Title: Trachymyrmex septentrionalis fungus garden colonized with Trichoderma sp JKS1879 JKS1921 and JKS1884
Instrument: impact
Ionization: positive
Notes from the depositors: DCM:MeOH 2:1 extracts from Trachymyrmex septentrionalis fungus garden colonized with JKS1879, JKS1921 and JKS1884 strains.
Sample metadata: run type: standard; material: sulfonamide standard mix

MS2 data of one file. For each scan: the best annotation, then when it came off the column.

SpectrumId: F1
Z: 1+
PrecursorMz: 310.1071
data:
  182.060: 9.5  # C12H8NO+
  210.058: 30.7  # C13H8NO2+
  210.091: 23.6  # C14H12NO+
  211.062: 4.0
  211.096: 4.5
  238.086: 100.0  # C15H12NO2+ (loss of C3H4O2)
  239.089: 13.4
  282.076: 82.1  # C16H12NO4+ (loss of C2H4)
  283.081: 14.8
  310.107: 57.0  # C18H16NO4+ precursor
-> Ion formula probably C18H16NO4+. It comes off at 2.8 min.

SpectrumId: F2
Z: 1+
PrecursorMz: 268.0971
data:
  184.113: 66.8  # C13H14N+ (loss of C3O3)
  185.115: 4.5
  196.112: 2.2
  212.108: 63.8  # C14H14NO+ (loss of C2O2)
  213.110: 11.1
  214.113: 1.4
  240.099: 1.6
  268.097: 100.0  # C16H14NO3+ precursor
-> Ion formula C16H14NO3+; adduct and structure open. Class: Coumarins and derivatives. It comes off at 4.8 min.
Ranked candidates for C16H15NO4 [M+H-H2O]+: Coumarin 343, O=C(O)c1cc2cc3c4c(c2oc1=O)CCCN4CCC3, p=30%; other, p=70%

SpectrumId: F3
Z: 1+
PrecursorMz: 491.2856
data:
  113.074: 5.3
  136.078: 51.0  # C8H10NO+
  159.089: 5.6  # C5H11N4O2+
  229.157: 100.0  # C11H21N2O3+
  230.154: 7.4
  235.143: 24.3
  263.134: 6.9
  265.128: 5.1
  327.994: 5.1
  439.977: 5.2
-> C25H39N4O6+; most likely C25H38N4O6 as [M+H]+. No structure assigned. Class: Carboxylic acids and derivatives. It comes off at 3.1 min.
Ranked candidates for C25H38N4O6 [M+H]+: tyrosyl-l-valyl-l-prolyl-l-leucine, CC(C)CC(NC(=O)C1CCCN1C(=O)C(NC(=O)C(N)Cc1ccc(O)cc1)C(C)C)C(=O)O, p=46%; CCC(C)C(NC(=O)C1CCCN1C(=O)C(NC(=O)C(N)Cc1ccc(O)cc1)C(C)C)C(=O)O (in silico), p=9%; other, p=45%

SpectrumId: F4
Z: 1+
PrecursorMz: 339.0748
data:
  120.046: 22.3
  125.061: 14.1  # C7H9O2+
  136.040: 12.6  # C7H6NO2+
  148.054: 19.4  # C4H10N3OS+
  154.063: 100.0  # C8H10O3+•
  155.071: 69.0  # C8H11O3+
  156.079: 62.5
  184.008: 34.8  # C7H6NO3S+
  273.104: 12.9
  339.075: 44.9  # C13H15N4O5S+ precursor
-> C13H15N4O5S+; most likely C13H14N4O5S as [M+H]+. No structure assigned. Class: Benzene and substituted derivatives. It comes off at 3.6 min.
Ranked candidates for C13H14N4O5S [M+H]+: COc1cc(NS(=O)(=O)c2ccc(NC=O)cc2)nc(OC)n1, p=49%; COc1cc(OC)nc(NS(=O)(=O)c2ccc(NC=O)cc2)n1 (in silico), p=6%; other, p=45%

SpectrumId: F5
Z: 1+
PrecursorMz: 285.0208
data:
  95.088: 8.8
  108.046: 42.4  # C6H6NO+
  137.136: 8.2
  156.013: 100.0  # C6H6NO2S+
  157.017: 7.0
  172.123: 6.2
  193.961: 5.1
  257.018: 5.5
  282.272: 5.0
  283.280: 7.2
-> Sulfaclozine, Nc1ccc(S(=O)(=O)Nc2cncc(Cl)n2)cc1 or a close isomer (C10H9ClN4O2S, [M+H]+). Class: Benzene and substituted derivatives. It comes off at 3.0 min.
Ranked candidates for C10H9ClN4O2S [M+H]+: Sulfaclozine, Nc1ccc(S(=O)(=O)Nc2cncc(Cl)n2)cc1, p=43%; Sulfachloropyridazine, Nc1ccc(S(=O)(=O)Nc2ccc(Cl)nn2)cc1, p=28%; other, p=29%

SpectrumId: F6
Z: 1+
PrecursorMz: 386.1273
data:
  156.012: 5.7  # C6H6NO2S+
  157.053: 3.8
  202.101: 6.8
  215.093: 7.6  # C11H11N4O+
  229.108: 100.0  # C12H13N4O+
  230.115: 37.2  # C15H18S+•
  231.123: 37.2  # C15H19S+
  311.080: 4.4
  320.159: 4.4
  386.124: 27.3
-> C18H20N5O3S+; most likely C18H19N5O3S as [M+H]+. No structure assigned. Class: Benzene and substituted derivatives. It comes off at 5.0 min.
Ranked candidates for C18H19N5O3S [M+H]+: Nc1ccc(S(=O)(=O)Nc2nc3ccccc3nc2N2CCOCC2)cc1, p=11%; other, p=89%

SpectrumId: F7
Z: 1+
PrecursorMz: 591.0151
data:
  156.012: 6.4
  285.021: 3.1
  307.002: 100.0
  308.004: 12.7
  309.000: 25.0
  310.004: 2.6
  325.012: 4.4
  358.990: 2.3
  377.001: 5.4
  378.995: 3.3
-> Ion formula C20H18Cl2N8NaO4S2+; adduct and structure open. Class: Benzene and substituted derivatives. It comes off at 2.9 min.

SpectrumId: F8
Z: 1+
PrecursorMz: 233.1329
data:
  178.079: 30.5  # C14H10+•
  191.086: 68.8  # C15H11+ (loss of C3H6)
  192.092: 32.7
  203.086: 57.0  # C16H11+ (loss of C2H6)
  204.094: 62.5  # C16H12+•
  205.101: 53.6  # C16H13+ (loss of C2H4)
  217.101: 32.1  # C17H13+ (loss of CH4)
  218.109: 100.0  # C17H14+•
  219.113: 22.8
  233.133: 59.0  # C18H17+ precursor
-> Ion formula C18H17+; adduct and structure open. Class: Dibenzocycloheptenes. It comes off at 4.3 min.

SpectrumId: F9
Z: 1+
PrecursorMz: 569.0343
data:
  108.047: 8.8  # C3H10NOS+
  156.013: 100.0  # C6H6NO2S+
  157.017: 6.7
  158.009: 2.6
  285.020: 43.0
  286.023: 4.9
  287.017: 11.5
-> Ion formula C20H19Cl2N8O4S2+; adduct and structure open. Class: Benzene and substituted derivatives. It comes off at 2.9 min.
Ranked candidates for C10H9ClN4O2S [2M+H]+: Sulfachloropyridazine, Nc1ccc(S(=O)(=O)Nc2ccc(Cl)nn2)cc1, p=30%; Sulfaclozine, Nc1ccc(S(=O)(=O)Nc2cncc(Cl)n2)cc1, p=12%; other, p=58%

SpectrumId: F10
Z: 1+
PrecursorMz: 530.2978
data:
  120.084: 9.1
  127.089: 15.0
  155.083: 28.0  # C7H11N2O2+
  183.155: 4.6
  217.135: 5.4  # C13H17N2O+
  229.155: 100.0
  230.160: 16.4
  284.138: 4.7  # C11H18N5O4+
  302.154: 5.7
  399.197: 4.4
-> C27H40N5O6+; most likely C27H39N5O6 as [M+H]+. No structure assigned. Class: Polypeptides. It comes off at 3.5 min.
Ranked candidates for C27H39N5O6 [M+H]+: CCC(C)C(NC(=O)C1CCCN1C(=O)C(Cc1ccccc1)NC(=O)C1CCCN1C(=O)CN)C(=O)O, p=49%; CC(C)CC(NC(=O)C1CCCN1C(=O)C(Cc1ccccc1)NC(=O)C1CCCN1C(=O)CN)C(=O)O, p=21%; other, p=30%

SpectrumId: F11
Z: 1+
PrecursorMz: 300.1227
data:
  184.113: 5.0  # C13H14N+
  212.107: 12.7  # C14H14NO+ (loss of C3H4O3)
  268.097: 100.0  # C16H14NO3+ (loss of CH4O)
  269.100: 16.5
  270.105: 2.1
  286.107: 40.2  # C16H16NO4+ (loss of CH2)
  287.110: 6.7
-> C17H18NO4+; most likely C17H17NO4 as [M+H]+. No structure assigned. Class: Coumarins and derivatives. It comes off at 4.8 min.
Ranked candidates for C17H17NO4 [M+H]+: COC(=O)c1cc2cc3c4c(c2oc1=O)CCCN4CCC3 (in silico), p=20%; other, p=80%
